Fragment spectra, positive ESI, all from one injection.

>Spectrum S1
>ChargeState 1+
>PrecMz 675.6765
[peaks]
256.2611 <31> = C16H34NO+
338.3394 <100> = C22H44NO+
339.3421 <24>
Annotation: Composition C44H87N2O2+; not identified further. Confidence 0.96. RT = 500 s

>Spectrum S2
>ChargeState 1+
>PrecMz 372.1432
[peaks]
149.0938 <24>
166.9839 <7>
167.9939 <8> = C7H6NS2+
191.1402 <5>
260.0192 <49> = C13H10NOS2+
261.0214 <7>
262.0168 <4>
316.0805 <100> = C17H18NOS2+ loss of C4H8
317.0837 <19>
318.0806 <7>
372.1421 <44> = C21H26NOS2+ precursor
Annotation: C21H26NOS2+; most likely C21H25NOS2 as [M+H]+. No structure assigned. Confidence 0.91. RT = 468 s.
Structure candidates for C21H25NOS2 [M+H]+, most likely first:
  CC(C)(C)c1cc(Sc2nc3ccccc3s2)cc(C(C)(C)C)c1O (in silico): 19%
  CC(C)(C)c1cc(Sc2nc3ccccc3s2)c(O)c(C(C)(C)C)c1 (in silico): 4%
  none of these: 77%

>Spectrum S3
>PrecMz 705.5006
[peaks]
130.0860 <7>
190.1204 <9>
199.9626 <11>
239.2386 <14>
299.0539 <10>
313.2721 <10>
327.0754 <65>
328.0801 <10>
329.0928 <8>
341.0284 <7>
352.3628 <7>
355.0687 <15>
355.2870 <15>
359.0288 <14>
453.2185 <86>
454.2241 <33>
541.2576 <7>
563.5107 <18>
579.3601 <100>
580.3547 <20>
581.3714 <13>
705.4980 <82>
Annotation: No annotation. RT = 523 s

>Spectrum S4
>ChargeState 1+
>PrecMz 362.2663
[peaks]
107.0838 <8>
119.0862 <11> = C9H11+
121.0991 <9>
133.1004 <12> = C10H13+
135.1201 <11>
149.1269 <11>
161.1377 <9>
179.0873 <8>
187.1468 <8> = C14H19+
193.1298 <9>
201.1633 <27> = C15H21+
202.1700 <18>
229.1570 <10> = C16H21O+
237.1409 <8>
257.2260 <100> = C19H29+
258.1252 <8>
259.2404 <18> = C19H31+
285.2185 <12> = C20H29O+ loss of C2H7NO2
303.2343 <44>
304.2369 <9>
304.2708 <10>
325.2317 <10>
Annotation: Composition C22H36NO3+; not identified further. Confidence 0.92. RT = 431 s

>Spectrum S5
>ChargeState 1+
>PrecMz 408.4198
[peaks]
206.1007 <10>
256.2595 <7>
284.2924 <37> = C18H38NO+
326.3393 <100> = C21H44NO+ loss of C6H10
327.3463 <21>
328.3457 <5>
408.4191 <25> = C27H54NO+ precursor
Annotation: C27H54NO+; most likely C27H53NO as [M+H]+. No structure assigned. Confidence 0.95. RT = 576 s

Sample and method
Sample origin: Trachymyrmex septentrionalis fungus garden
Instrument: maXis
Extract: DCM:MeOH 2:1
Method: C18 UHPLC, maXis Q-TOF ESI
Material: fungus garden
Title: 20180213 NSF FGA metadata MassIVE
Keywords: Fungus-growing Ants, Trachymyrmex septentrionalis
